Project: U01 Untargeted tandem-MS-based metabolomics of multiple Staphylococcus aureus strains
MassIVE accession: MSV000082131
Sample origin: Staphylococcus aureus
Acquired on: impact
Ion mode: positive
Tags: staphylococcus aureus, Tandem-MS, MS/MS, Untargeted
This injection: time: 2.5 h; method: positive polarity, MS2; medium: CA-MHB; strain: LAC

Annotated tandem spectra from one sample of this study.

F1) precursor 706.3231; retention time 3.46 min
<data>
  <peak mz="216.0966" i="2.9"/>
  <peak mz="217.0810" i="2.7"/>
  <peak mz="226.1173" i="7.2" ann="C10H16N3O3+"/>
  <peak mz="234.1074" i="2.9"/>
  <peak mz="251.1196" i="7.5" ann="C13H19N2OS+"/>
  <peak mz="279.1148" i="6.1"/>
  <peak mz="301.1490" i="4.4"/>
  <peak mz="323.1695" i="4.7"/>
  <peak mz="331.1598" i="20.0"/>
  <peak mz="332.1624" i="2.8"/>
  <peak mz="428.2123" i="100.0"/>
  <peak mz="429.2151" i="21.5"/>
  <peak mz="430.2175" i="2.8"/>
  <peak mz="706.3215" i="3.2" ann="C32H48N7O9S+ precursor"/>
</data>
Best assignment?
Ion C32H48N7O9S+, likely [M+H]+ of C32H47N7O9S; structure open. Likely class: Polypeptides. (p = 0.99).
Candidates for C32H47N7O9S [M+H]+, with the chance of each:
21% CSCCC(N)C(=O)NC(Cc1ccccc1)C(=O)N1CCCC1C(=O)N1CCCC1C(=O)NC(CCC(N)=O)C(=O)NC(CO)C(=O)O (in silico)
79% other

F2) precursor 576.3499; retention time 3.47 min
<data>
  <peak mz="110.0691" i="29.3"/>
  <peak mz="116.0684" i="11.1"/>
  <peak mz="178.1322" i="17.1" ann="C10H16N3+"/>
  <peak mz="183.1473" i="62.2" ann="C10H19N2O+"/>
  <peak mz="211.1423" i="79.8" ann="C11H19N2O2+"/>
  <peak mz="212.1455" i="10.2"/>
  <peak mz="223.1536" i="100.0"/>
  <peak mz="224.1568" i="12.6"/>
  <peak mz="229.1525" i="14.2" ann="C11H21N2O3+"/>
  <peak mz="251.1484" i="82.2"/>
  <peak mz="252.1502" i="12.3"/>
  <peak mz="326.2055" i="35.6"/>
  <peak mz="461.2844" i="13.3"/>
  <peak mz="576.3478" i="20.5" ann="C28H46N7O6+ precursor"/>
</data>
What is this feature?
Ion C28H46N7O6+, likely [M+H]+ of C28H45N7O6; structure open. Likely class: Polypeptides. (p = 1.00).
Candidates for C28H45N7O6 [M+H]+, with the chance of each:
13% CC(C)CC(NC(=O)C1CCCN1C(=O)C(CC(C)C)NC(=O)C(N)Cc1cnc[nH]1)C(=O)N1CCCC1C(=O)O
4% CCC(C)C(NC(=O)C1CCCN1C(=O)C(NC(=O)C(N)Cc1cnc[nH]1)C(C)CC)C(=O)N1CCCC1C(=O)O (in silico)
3% CCC(C)C(NC(=O)C(N)Cc1cnc[nH]1)C(=O)N1CCCC1C(=O)NC(CC(C)C)C(=O)N1CCCC1C(=O)O (in silico)
80% other

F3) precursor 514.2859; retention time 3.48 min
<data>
  <peak mz="159.0740" i="10.0"/>
  <peak mz="183.1453" i="4.4"/>
  <peak mz="187.0694" i="13.0" ann="C7H11N2O4+"/>
  <peak mz="229.1531" i="100.0" ann="C11H21N2O3+"/>
  <peak mz="230.1559" i="12.9"/>
  <peak mz="241.1174" i="2.4"/>
  <peak mz="328.2226" i="2.2"/>
</data>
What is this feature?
The ion is C23H40N5O8+. (p = 0.99)

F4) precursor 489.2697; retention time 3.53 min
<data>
  <peak mz="136.0735" i="32.3"/>
  <peak mz="183.1472" i="6.7" ann="C10H19N2O+"/>
  <peak mz="211.1422" i="5.7" ann="C11H19N2O2+"/>
  <peak mz="229.1530" i="100.0" ann="C11H21N2O3+"/>
  <peak mz="230.1562" i="8.2"/>
  <peak mz="233.1268" i="7.4" ann="C13H17N2O2+"/>
  <peak mz="235.1426" i="14.9" ann="C13H19N2O2+"/>
  <peak mz="261.1220" i="4.4" ann="C14H17N2O3+"/>
  <peak mz="263.1373" i="3.4"/>
  <peak mz="279.1324" i="2.9"/>
</data>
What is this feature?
The ion is C25H37N4O6+. (p = 0.98)

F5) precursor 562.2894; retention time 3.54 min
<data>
  <peak mz="104.0505" i="8.0"/>
  <peak mz="130.0840" i="4.8"/>
  <peak mz="141.0637" i="2.6"/>
  <peak mz="157.0950" i="2.5"/>
  <peak mz="175.1055" i="9.9"/>
  <peak mz="183.1477" i="2.5"/>
  <peak mz="185.0903" i="19.5" ann="C8H13N2O3+"/>
  <peak mz="203.1006" i="11.6" ann="C8H15N2O4+"/>
  <peak mz="229.1528" i="100.0" ann="C11H21N2O3+"/>
  <peak mz="230.1562" i="12.5"/>
  <peak mz="316.1296" i="4.0"/>
  <peak mz="360.1928" i="6.8" ann="C16H30N3O4S+"/>
</data>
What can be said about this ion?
Ion C24H44N5O8S+, likely [M+H]+ of C24H43N5O8S; structure open. (p = 0.91)

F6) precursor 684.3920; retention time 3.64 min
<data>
  <peak mz="86.0942" i="3.5"/>
  <peak mz="185.1631" i="4.3" ann="C10H21N2O+"/>
  <peak mz="213.0851" i="7.6" ann="C9H13N2O4+"/>
  <peak mz="215.1373" i="16.4" ann="C10H19N2O3+"/>
  <peak mz="230.1117" i="100.0"/>
  <peak mz="231.1150" i="10.4"/>
  <peak mz="243.1324" i="81.1"/>
  <peak mz="244.1354" i="10.4"/>
  <peak mz="329.1802" i="7.1"/>
  <peak mz="356.2161" i="43.8"/>
  <peak mz="357.2193" i="8.2"/>
  <peak mz="427.2899" i="5.5"/>
  <peak mz="455.2843" i="11.5"/>
  <peak mz="684.3915" i="3.7" ann="C31H54N7O10+ precursor"/>
</data>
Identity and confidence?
Ion C31H54N7O10+, likely [M+H]+ of C31H53N7O10; structure open. Likely class: Carboxylic acids and derivatives. (p = 0.94)

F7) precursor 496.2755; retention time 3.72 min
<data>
  <peak mz="155.0810" i="2.9"/>
  <peak mz="169.0588" i="9.3"/>
  <peak mz="183.0748" i="21.3" ann="C8H11N2O3+"/>
  <peak mz="183.1473" i="100.0" ann="C10H19N2O+"/>
  <peak mz="184.1495" i="9.8"/>
  <peak mz="211.1415" i="7.3"/>
  <peak mz="231.1664" i="2.8"/>
  <peak mz="238.1165" i="13.7" ann="C11H16N3O3+"/>
  <peak mz="266.1118" i="98.3" ann="C12H16N3O4+"/>
  <peak mz="267.1149" i="13.8"/>
  <peak mz="328.2213" i="4.7" ann="C16H30N3O4+"/>
  <peak mz="351.2009" i="90.2" ann="C17H27N4O4+"/>
  <peak mz="352.2032" i="17.3"/>
  <peak mz="379.1966" i="7.8" ann="C18H27N4O5+"/>
</data>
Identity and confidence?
Ion C23H38N5O7+, likely [M+H]+ of C23H37N5O7; structure open. Likely class: Polypeptides. (p = 0.99).
Candidates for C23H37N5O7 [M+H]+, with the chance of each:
15% CCC(C)C(NC(=O)C1CCCN1C(=O)CNC(=O)C1CCC(=O)N1)C(=O)NC(C(=O)O)C(C)C (in silico)
4% CC(C)CC(NC(=O)C1CCCN1C(=O)CNC(=O)C1CCC(=O)N1)C(=O)NC(C(=O)O)C(C)C (in silico)
81% other

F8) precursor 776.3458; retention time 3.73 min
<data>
  <peak mz="136.0739" i="17.4"/>
  <peak mz="159.0746" i="15.4" ann="C6H11N2O3+"/>
  <peak mz="203.1007" i="100.0" ann="C8H15N2O4+"/>
  <peak mz="204.1047" i="9.7"/>
  <peak mz="225.1212" i="10.5" ann="C11H17N2O3+"/>
  <peak mz="340.1487" i="17.1"/>
  <peak mz="366.1648" i="16.7"/>
  <peak mz="383.1914" i="28.1"/>
  <peak mz="384.1935" i="7.4"/>
  <peak mz="411.1858" i="89.2"/>
  <peak mz="412.1893" i="19.2"/>
  <peak mz="546.2546" i="11.4"/>
  <peak mz="574.2480" i="17.5"/>
  <peak mz="575.2513" i="6.6"/>
</data>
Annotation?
Ion C35H50N7O13+, likely [M+H]+ of C35H49N7O13; structure open. Likely class: Polypeptides. (p = 0.94).
Candidates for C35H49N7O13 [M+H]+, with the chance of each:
10% CC(C)CC(NC(=O)C1CCC(=O)N1)C(=O)NC(CC(=O)O)C(=O)NC(C)C(=O)NC(Cc1ccc(O)cc1)C(=O)N1CCCC1C(=O)NC(CO)C(=O)O (in silico)
90% other

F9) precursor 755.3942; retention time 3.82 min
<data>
  <peak mz="184.1062" i="10.8" ann="C8H14N3O2+"/>
  <peak mz="212.1013" i="70.8" ann="C9H14N3O3+"/>
  <peak mz="213.1043" i="7.7"/>
  <peak mz="229.1531" i="100.0" ann="C11H21N2O3+"/>
  <peak mz="230.1565" i="13.3"/>
  <peak mz="309.1492" i="5.6"/>
  <peak mz="316.1486" i="7.6"/>
  <peak mz="343.1972" i="7.2"/>
  <peak mz="413.2016" i="5.7"/>
  <peak mz="423.2242" i="5.3"/>
  <peak mz="440.2486" i="80.5"/>
  <peak mz="441.2526" i="19.3"/>
  <peak mz="527.2454" i="9.1"/>
  <peak mz="755.3941" i="10.5" ann="C33H55N8O12+ precursor"/>
</data>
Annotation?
Ion C33H55N8O12+, likely [M+H]+ of C33H54N8O12; structure open. (p = 0.94)

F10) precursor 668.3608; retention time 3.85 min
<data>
  <peak mz="167.0800" i="6.0" ann="C8H11N2O2+"/>
  <peak mz="184.1057" i="10.3"/>
  <peak mz="195.0747" i="6.0" ann="C9H11N2O3+"/>
  <peak mz="201.1215" i="8.3" ann="C9H17N2O3+"/>
  <peak mz="212.1013" i="51.2" ann="C9H14N3O3+"/>
  <peak mz="213.1044" i="6.0"/>
  <peak mz="229.1529" i="100.0" ann="C11H21N2O3+"/>
  <peak mz="230.1562" i="10.8"/>
  <peak mz="309.1442" i="5.7"/>
  <peak mz="326.1688" i="6.8"/>
  <peak mz="343.1964" i="6.9"/>
  <peak mz="423.2218" i="4.0"/>
  <peak mz="440.2479" i="34.5"/>
  <peak mz="441.2508" i="9.0"/>
</data>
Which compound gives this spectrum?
Ion C30H50N7O10+, likely [M+H]+ of C30H49N7O10; structure open. Likely class: Peptidomimetics. (p = 1.00)

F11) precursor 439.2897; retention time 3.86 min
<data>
  <peak mz="86.0944" i="2.2"/>
  <peak mz="116.0681" i="11.2"/>
  <peak mz="126.0520" i="2.3"/>
  <peak mz="183.1472" i="100.0" ann="C10H19N2O+"/>
  <peak mz="184.1508" i="11.4"/>
  <peak mz="211.1420" i="83.3" ann="C11H19N2O2+"/>
  <peak mz="212.1457" i="11.8"/>
  <peak mz="229.1529" i="54.1" ann="C11H21N2O3+"/>
  <peak mz="230.1566" i="7.6"/>
  <peak mz="324.2249" i="9.8" ann="C17H30N3O3+"/>
  <peak mz="325.2277" i="2.6"/>
  <peak mz="326.2061" i="16.0" ann="C16H28N3O4+"/>
  <peak mz="327.2087" i="2.9"/>
  <peak mz="439.2896" i="4.8" ann="C22H39N4O5+ precursor"/>
</data>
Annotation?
Ion C22H39N4O5+, likely [M+H]+ of C22H38N4O5; structure open. Likely class: Polypeptides. (p = 0.96).
Candidates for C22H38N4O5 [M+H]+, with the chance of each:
7% CC(C)CC(N)C(=O)N1CCCC1C(=O)NC(CC(C)C)C(=O)N1CCCC1C(=O)O (in silico)
4% CCC(C)C(N)C(=O)N1CCCC1C(=O)NC(CC(C)C)C(=O)N1CCCC1C(=O)O (in silico)
3% CCC(C)C(NC(=O)C1CCCN1C(=O)C(N)CC(C)C)C(=O)N1CCCC1C(=O)O (in silico)
86% other

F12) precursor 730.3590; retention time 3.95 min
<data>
  <peak mz="129.0999" i="4.7"/>
  <peak mz="147.1108" i="7.8"/>
  <peak mz="217.1319" i="22.1" ann="C13H17N2O+"/>
  <peak mz="226.1534" i="14.9" ann="C11H20N3O2+"/>
  <peak mz="244.1639" i="95.5" ann="C11H22N3O3+"/>
  <peak mz="245.1271" i="4.4" ann="C14H17N2O2+"/>
  <peak mz="245.1669" i="11.4"/>
  <peak mz="340.1310" i="18.5"/>
  <peak mz="391.2329" i="5.1"/>
  <peak mz="459.2050" i="4.8"/>
  <peak mz="487.1995" i="3.4"/>
  <peak mz="488.2852" i="14.5"/>
  <peak mz="489.2880" i="4.3"/>
  <peak mz="730.3589" i="100.0" ann="C35H52N7O8S+ precursor"/>
</data>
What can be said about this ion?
Ion C35H52N7O8S+, likely [M+H]+ of C35H51N7O8S; structure open. (p = 0.96).
Candidates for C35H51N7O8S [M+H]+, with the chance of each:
23% CSCCC(NC(=O)C1CCC(=O)N1)C(=O)N1CCCC1C(=O)NC(Cc1ccccc1)C(=O)N1CCCC1C(=O)NC(CCCCN)C(=O)O (in silico)
77% other

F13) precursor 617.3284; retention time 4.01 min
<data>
  <peak mz="120.0787" i="13.8"/>
  <peak mz="127.0842" i="25.4"/>
  <peak mz="155.0798" i="58.0" ann="C7H11N2O2+"/>
  <peak mz="183.1471" i="82.3"/>
  <peak mz="211.1421" i="68.7" ann="C11H19N2O2+"/>
  <peak mz="217.1322" i="18.3" ann="C13H17N2O+"/>
  <peak mz="244.1270" i="29.1" ann="C10H18N3O4+"/>
  <peak mz="284.1370" i="24.3" ann="C16H18N3O2+"/>
  <peak mz="302.1467" i="15.7"/>
  <peak mz="316.1848" i="100.0" ann="C14H26N3O5+"/>
  <peak mz="317.1871" i="16.3"/>
  <peak mz="341.1801" i="26.9" ann="C15H25N4O5+"/>
  <peak mz="399.1996" i="14.4"/>
  <peak mz="617.3278" i="17.3" ann="C30H45N6O8+ precursor"/>
</data>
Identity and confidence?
Ion C30H45N6O8+, likely [M+H]+ of C30H44N6O8; structure open. Likely class: Polypeptides. (p = 0.95).
Candidates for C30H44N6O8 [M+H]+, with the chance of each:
8% CC(C)CC(NC(=O)C1CCCN1C(=O)C(Cc1ccccc1)NC(=O)C1CCCN1C(=O)CN)C(=O)NC(CO)C(=O)O (in silico)
8% CCC(C)C(NC(=O)C1CCCN1C(=O)C(Cc1ccccc1)NC(=O)C1CCCN1C(=O)CN)C(=O)NC(CO)C(=O)O (in silico)
84% other

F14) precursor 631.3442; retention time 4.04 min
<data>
  <peak mz="127.0843" i="20.1"/>
  <peak mz="155.0796" i="56.0"/>
  <peak mz="183.1469" i="95.1"/>
  <peak mz="211.1421" i="81.2" ann="C11H19N2O2+"/>
  <peak mz="217.1316" i="12.7" ann="C13H17N2O+"/>
  <peak mz="233.1477" i="13.7" ann="C10H21N2O4+"/>
  <peak mz="245.1271" i="11.7" ann="C14H17N2O2+"/>
  <peak mz="284.1370" i="24.2" ann="C16H18N3O2+"/>
  <peak mz="302.1489" i="15.4" ann="C16H20N3O3+"/>
  <peak mz="312.1904" i="11.8" ann="C15H26N3O4+"/>
  <peak mz="330.2008" i="100.0" ann="C15H28N3O5+"/>
  <peak mz="331.2037" i="19.0"/>
  <peak mz="399.1999" i="17.2"/>
  <peak mz="631.3452" i="19.7" ann="C31H47N6O8+ precursor"/>
</data>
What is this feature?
Ion C31H47N6O8+, likely [M+H]+ of C31H46N6O8; structure open. Likely class: Polypeptides. (p = 0.96)

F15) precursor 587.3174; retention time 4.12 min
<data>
  <peak mz="127.0844" i="21.0"/>
  <peak mz="155.0796" i="46.4"/>
  <peak mz="183.1473" i="63.7" ann="C10H19N2O+"/>
  <peak mz="184.1496" i="6.7"/>
  <peak mz="189.1216" i="13.9" ann="C8H17N2O3+"/>
  <peak mz="211.1422" i="41.1" ann="C11H19N2O2+"/>
  <peak mz="217.1307" i="7.0"/>
  <peak mz="245.1269" i="7.6" ann="C14H17N2O2+"/>
  <peak mz="284.1368" i="15.9" ann="C16H18N3O2+"/>
  <peak mz="286.1740" i="100.0" ann="C13H24N3O4+"/>
  <peak mz="287.1770" i="16.3"/>
  <peak mz="302.1481" i="7.8" ann="C16H20N3O3+"/>
  <peak mz="399.2012" i="9.0"/>
  <peak mz="587.3177" i="6.8" ann="C29H43N6O7+ precursor"/>
</data>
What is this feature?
Ion C29H43N6O7+, likely [M+H]+ of C29H42N6O7; structure open. Likely class: Polypeptides. (p = 0.98).
Candidates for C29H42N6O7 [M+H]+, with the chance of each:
13% CC(C)CC(NC(=O)C1CCCN1C(=O)C(Cc1ccccc1)NC(=O)C1CCCN1C(=O)CN)C(=O)NCC(=O)O (in silico)
6% CCC(C)C(NC(=O)C1CCCN1C(=O)C(Cc1ccccc1)NC(=O)C1CCCN1C(=O)CN)C(=O)NCC(=O)O (in silico)
81% other

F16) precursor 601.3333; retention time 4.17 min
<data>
  <peak mz="127.0845" i="21.4"/>
  <peak mz="155.0794" i="48.5"/>
  <peak mz="164.0802" i="10.7" ann="C8H10N3O+"/>
  <peak mz="183.1474" i="86.4" ann="C10H19N2O+"/>
  <peak mz="184.1501" i="9.1"/>
  <peak mz="203.1373" i="15.4" ann="C9H19N2O3+"/>
  <peak mz="211.1421" i="56.4" ann="C11H19N2O2+"/>
  <peak mz="277.1650" i="10.0"/>
  <peak mz="284.1381" i="21.0" ann="C16H18N3O2+"/>
  <peak mz="300.1895" i="100.0" ann="C14H26N3O4+"/>
  <peak mz="301.1932" i="15.7"/>
  <peak mz="302.1482" i="13.2" ann="C16H20N3O3+"/>
  <peak mz="399.2008" i="13.2" ann="C21H27N4O4+"/>
  <peak mz="601.3295" i="9.3" ann="C30H45N6O7+ precursor"/>
</data>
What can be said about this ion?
Ion C30H45N6O7+, likely [M+H]+ of C30H44N6O7; structure open. Likely class: Polypeptides. (p = 0.97).
Candidates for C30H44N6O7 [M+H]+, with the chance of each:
8% CC(C)CC(NC(=O)C1CCCN1C(=O)C(Cc1ccccc1)NC(=O)C1CCCN1C(=O)CN)C(=O)NC(C)C(=O)O (in silico)
4% CCC(C)C(NC(=O)C1CCCN1C(=O)C(Cc1ccccc1)NC(=O)C1CCCN1C(=O)CN)C(=O)NC(C)C(=O)O (in silico)
88% other

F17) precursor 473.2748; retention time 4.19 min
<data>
  <peak mz="120.0788" i="5.3" ann="C8H10N+"/>
  <peak mz="183.1468" i="4.8" ann="C10H19N2O+"/>
  <peak mz="217.1317" i="34.5" ann="C13H17N2O+"/>
  <peak mz="218.1353" i="5.3"/>
  <peak mz="229.1530" i="100.0" ann="C11H21N2O3+"/>
  <peak mz="230.1558" i="12.5"/>
  <peak mz="245.1266" i="7.9" ann="C14H17N2O2+"/>
  <peak mz="376.2213" i="4.6" ann="C20H30N3O4+"/>
</data>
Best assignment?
Ion C25H37N4O5+, likely [M+H]+ of C25H36N4O5; structure open. Likely class: Polypeptides. (p = 1.00).
Candidates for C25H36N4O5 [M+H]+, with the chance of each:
19% CCC(C)C(NC(=O)C1CCCN1C(=O)C(Cc1ccccc1)NC(=O)C1CCCN1)C(=O)O (in silico)
3% CC(C)CC(NC(=O)C1CCCN1C(=O)C(Cc1ccccc1)NC(=O)C1CCCN1)C(=O)O (in silico)
78% other

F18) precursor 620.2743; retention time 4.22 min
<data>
  <peak mz="185.0908" i="16.5" ann="C8H13N2O3+"/>
  <peak mz="217.1317" i="100.0" ann="C13H17N2O+"/>
  <peak mz="218.1351" i="13.0"/>
  <peak mz="233.0938" i="26.5"/>
  <peak mz="244.1282" i="18.3" ann="C10H18N3O4+"/>
  <peak mz="245.1267" i="65.2" ann="C14H17N2O2+"/>
  <peak mz="261.0884" i="28.0"/>
  <peak mz="263.1363" i="20.0"/>
  <peak mz="341.1803" i="18.1"/>
  <peak mz="360.1894" i="26.9"/>
  <peak mz="475.9920" i="12.6"/>
  <peak mz="477.9889" i="21.1"/>
  <peak mz="540.0048" i="55.5"/>
  <peak mz="558.0178" i="16.5"/>
</data>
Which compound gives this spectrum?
Ion C29H42N5O8S+, likely [M+H]+ of C29H41N5O8S; structure open. Likely class: Polypeptides. (p = 0.98).
Candidates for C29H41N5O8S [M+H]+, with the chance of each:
23% CSCCC(NC(=O)C(N)CCC(=O)O)C(=O)N1CCCC1C(=O)NC(Cc1ccccc1)C(=O)N1CCCC1C(=O)O (in silico)
77% other

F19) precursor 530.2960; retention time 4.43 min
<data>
  <peak mz="120.0790" i="5.5" ann="C8H10N+"/>
  <peak mz="127.0844" i="27.2"/>
  <peak mz="155.0797" i="38.6"/>
  <peak mz="156.0825" i="3.2"/>
  <peak mz="183.1470" i="3.4"/>
  <peak mz="186.1221" i="5.2" ann="C8H16N3O2+"/>
  <peak mz="217.1322" i="3.6"/>
  <peak mz="229.1531" i="100.0" ann="C11H21N2O3+"/>
  <peak mz="230.1568" i="12.5"/>
  <peak mz="274.1534" i="3.2"/>
  <peak mz="284.1287" i="9.9" ann="C17H18NO3+"/>
  <peak mz="302.1489" i="4.9" ann="C16H20N3O3+"/>
  <peak mz="376.2216" i="3.1"/>
  <peak mz="397.2090" i="2.5"/>
</data>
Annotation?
Ion C27H40N5O6+, likely [M+H]+ of C27H39N5O6; structure open. Likely class: Polypeptides. (p = 0.97).
Candidates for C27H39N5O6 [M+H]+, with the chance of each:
49% CCC(C)C(NC(=O)C1CCCN1C(=O)C(Cc1ccccc1)NC(=O)C1CCCN1C(=O)CN)C(=O)O
21% CC(C)CC(NC(=O)C1CCCN1C(=O)C(Cc1ccccc1)NC(=O)C1CCCN1C(=O)CN)C(=O)O
30% other

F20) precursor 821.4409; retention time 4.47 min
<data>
  <peak mz="155.0797" i="14.2" ann="C7H11N2O2+"/>
  <peak mz="169.1319" i="57.0" ann="C9H17N2O+"/>
  <peak mz="215.1373" i="100.0" ann="C10H19N2O3+"/>
  <peak mz="272.1589" i="43.2"/>
  <peak mz="338.1325" i="39.9"/>
  <peak mz="385.2429" i="31.5"/>
  <peak mz="409.2053" i="48.3"/>
  <peak mz="410.2077" i="11.6"/>
  <peak mz="437.2011" i="99.6"/>
  <peak mz="438.2056" i="26.6"/>
  <peak mz="550.2851" i="45.8"/>
  <peak mz="551.2886" i="12.9"/>
  <peak mz="581.3637" i="27.1"/>
  <peak mz="607.3077" i="34.2"/>
</data>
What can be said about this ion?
Ion C38H61N8O12+, likely [M+H]+ of C38H60N8O12; structure open. Likely class: Polypeptides. (p = 0.93).
Candidates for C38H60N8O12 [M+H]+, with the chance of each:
20% CC(C)CC(NC(=O)C(NC(=O)C1CCCN1C(=O)C(CCC(=O)O)NC(=O)C1CCC(=O)N1)C(C)C)C(=O)NCC(=O)N1CCCC1C(=O)NC(C(=O)O)C(C)C (in silico)
80% other

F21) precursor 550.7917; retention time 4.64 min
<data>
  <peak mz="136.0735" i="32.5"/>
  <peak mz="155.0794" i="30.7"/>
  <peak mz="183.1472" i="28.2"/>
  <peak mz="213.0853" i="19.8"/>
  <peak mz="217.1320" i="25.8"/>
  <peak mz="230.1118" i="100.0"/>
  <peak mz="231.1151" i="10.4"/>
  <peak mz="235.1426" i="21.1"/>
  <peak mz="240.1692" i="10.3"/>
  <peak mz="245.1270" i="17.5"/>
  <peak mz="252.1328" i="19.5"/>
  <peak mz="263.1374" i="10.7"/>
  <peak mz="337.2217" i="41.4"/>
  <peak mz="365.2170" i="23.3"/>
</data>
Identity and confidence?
No annotation.

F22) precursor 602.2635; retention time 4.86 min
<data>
  <peak mz="116.0683" i="11.7"/>
  <peak mz="167.0772" i="11.5"/>
  <peak mz="217.1315" i="100.0" ann="C13H17N2O+"/>
  <peak mz="218.1337" i="15.5"/>
  <peak mz="229.1540" i="6.7" ann="C11H21N2O3+"/>
  <peak mz="243.0791" i="5.8"/>
  <peak mz="245.1250" i="39.1"/>
  <peak mz="246.1296" i="6.5"/>
  <peak mz="257.0957" i="8.9"/>
  <peak mz="263.1364" i="12.2" ann="C14H19N2O3+"/>
  <peak mz="340.1307" i="29.5" ann="C15H22N3O4S+"/>
  <peak mz="341.1335" i="7.3"/>
  <peak mz="360.1900" i="16.6"/>
  <peak mz="459.2042" i="6.9"/>
</data>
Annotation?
Ion C29H40N5O7S+, likely [M+H]+ of C29H39N5O7S; structure open. (p = 0.95).
Candidates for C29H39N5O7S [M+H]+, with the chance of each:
22% CSCCC(NC(=O)C1CCC(=O)N1)C(=O)N1CCCC1C(=O)NC(Cc1ccccc1)C(=O)N1CCCC1C(=O)O (in silico)
78% other

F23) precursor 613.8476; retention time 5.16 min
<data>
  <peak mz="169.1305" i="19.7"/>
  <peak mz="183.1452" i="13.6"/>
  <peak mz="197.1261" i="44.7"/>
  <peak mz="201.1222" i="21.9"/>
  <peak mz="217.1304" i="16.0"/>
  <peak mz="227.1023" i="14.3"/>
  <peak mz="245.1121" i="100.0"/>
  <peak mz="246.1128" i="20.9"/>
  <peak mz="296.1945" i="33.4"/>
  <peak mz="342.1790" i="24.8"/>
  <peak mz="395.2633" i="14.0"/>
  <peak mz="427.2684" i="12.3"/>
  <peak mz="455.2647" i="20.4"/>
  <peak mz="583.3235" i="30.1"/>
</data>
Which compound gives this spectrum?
Unknown.

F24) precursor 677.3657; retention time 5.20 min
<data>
  <peak mz="127.0836" i="15.6"/>
  <peak mz="155.0789" i="47.5"/>
  <peak mz="183.1472" i="100.0"/>
  <peak mz="211.1431" i="79.5" ann="C11H19N2O2+"/>
  <peak mz="217.1300" i="27.6"/>
  <peak mz="229.1529" i="39.7" ann="C11H21N2O3+"/>
  <peak mz="245.1256" i="12.5"/>
  <peak mz="279.1693" i="18.9" ann="C15H23N2O3+"/>
  <peak mz="284.1379" i="20.8" ann="C16H18N3O2+"/>
  <peak mz="302.1459" i="18.9"/>
  <peak mz="376.2216" i="68.1" ann="C20H30N3O4+"/>
  <peak mz="377.2248" i="15.7"/>
  <peak mz="399.2010" i="17.5" ann="C21H27N4O4+"/>
  <peak mz="677.3613" i="17.3" ann="C36H49N6O7+ precursor"/>
</data>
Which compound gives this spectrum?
Ion C36H49N6O7+, likely [M+H]+ of C36H48N6O7; structure open. Likely class: Polypeptides. (p = 0.96)

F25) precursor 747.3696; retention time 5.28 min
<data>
  <peak mz="116.0679" i="3.9"/>
  <peak mz="233.1261" i="100.0"/>
  <peak mz="234.1293" i="14.1"/>
  <peak mz="261.1210" i="46.9" ann="C14H17N2O3+"/>
  <peak mz="262.1240" i="7.6"/>
  <peak mz="279.1320" i="9.3"/>
  <peak mz="372.1889" i="9.3"/>
  <peak mz="376.1838" i="29.6"/>
  <peak mz="377.1870" i="7.0"/>
  <peak mz="441.2458" i="3.1"/>
  <peak mz="469.2411" i="16.1"/>
  <peak mz="470.2449" i="4.7"/>
  <peak mz="604.3090" i="6.3"/>
  <peak mz="632.3052" i="4.8" ann="C34H42N5O7+"/>
</data>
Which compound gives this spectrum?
Ion C39H51N6O9+, likely [M+H]+ of C39H50N6O9; structure open. Likely class: Polypeptides. (p = 0.96)

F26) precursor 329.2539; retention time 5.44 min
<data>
  <peak mz="112.0874" i="15.4"/>
  <peak mz="115.0836" i="5.6"/>
  <peak mz="116.0696" i="48.5" ann="C5H10NO2+"/>
  <peak mz="130.0964" i="11.8" ann="C5H12N3O+"/>
  <peak mz="155.1405" i="12.1"/>
  <peak mz="158.0902" i="100.0" ann="C6H12N3O2+"/>
  <peak mz="159.0903" i="7.2" ann="C10H11N2+"/>
  <peak mz="172.1679" i="11.2" ann="C10H22NO+"/>
  <peak mz="175.1165" i="65.2"/>
  <peak mz="226.2171" i="17.6" ann="C14H28NO+"/>
  <peak mz="269.2228" i="9.3" ann="C15H29N2O2+"/>
  <peak mz="270.2054" i="50.9" ann="C15H28NO3+"/>
  <peak mz="312.2241" i="19.3" ann="C16H30N3O3+"/>
  <peak mz="329.2551" i="71.9" ann="C16H33N4O3+ precursor"/>
</data>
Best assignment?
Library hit: C10:0 N-Acyl Arginine; C16H32N4O3; [M+H]+; CCCCCCCCCC(=O)NC(CCCN=C(N)N)C(=O)O.

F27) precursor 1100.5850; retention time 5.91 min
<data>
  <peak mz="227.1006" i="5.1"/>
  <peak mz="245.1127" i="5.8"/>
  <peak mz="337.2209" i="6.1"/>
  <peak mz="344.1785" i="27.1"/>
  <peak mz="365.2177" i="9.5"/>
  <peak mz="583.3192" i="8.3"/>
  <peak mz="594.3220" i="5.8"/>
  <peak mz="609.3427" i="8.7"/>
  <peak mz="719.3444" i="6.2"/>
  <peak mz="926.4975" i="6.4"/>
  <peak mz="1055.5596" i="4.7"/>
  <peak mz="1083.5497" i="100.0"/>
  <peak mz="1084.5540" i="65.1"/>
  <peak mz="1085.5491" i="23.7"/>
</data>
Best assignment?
Unassigned.

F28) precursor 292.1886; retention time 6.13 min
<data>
  <peak mz="102.0565" i="2.6"/>
  <peak mz="103.0519" i="5.3"/>
  <peak mz="107.0523" i="2.7"/>
  <peak mz="120.0162" i="2.6"/>
  <peak mz="120.0484" i="3.1"/>
  <peak mz="120.0777" i="100.0"/>
  <peak mz="121.0835" i="10.6"/>
  <peak mz="153.0751" i="2.6"/>
  <peak mz="166.0854" i="10.2" ann="C9H12NO2+"/>
  <peak mz="175.1472" i="2.3"/>
  <peak mz="183.0520" i="2.5"/>
  <peak mz="221.1281" i="2.3"/>
  <peak mz="264.2058" i="3.2"/>
  <peak mz="276.8760" i="3.3"/>
</data>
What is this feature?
Level 2: Phe-C8:0 | C17H25NO3 | [M+H]+ | c1(CC(NC(=O)CCCCCCC)C(=O)O)ccccc1

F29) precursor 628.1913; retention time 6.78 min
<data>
  <peak mz="223.0630" i="35.5"/>
  <peak mz="224.0661" i="14.1"/>
  <peak mz="225.0409" i="24.8"/>
  <peak mz="266.9986" i="15.4" ann="C7H7O11+"/>
  <peak mz="281.0496" i="19.6" ann="C9H13O10+"/>
  <peak mz="285.0082" i="23.7" ann="C7H9O12+"/>
  <peak mz="299.0584" i="31.1" ann="C9H15O11+"/>
  <peak mz="300.0629" i="12.0"/>
  <peak mz="341.0215" i="15.3"/>
  <peak mz="355.0682" i="100.0" ann="C8H19O15+"/>
  <peak mz="356.0692" i="50.6"/>
  <peak mz="357.0667" i="17.2"/>
  <peak mz="359.0265" i="15.8"/>
  <peak mz="371.0980" i="24.2"/>
</data>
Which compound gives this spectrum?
The ion is best explained as C27H34NO16+.
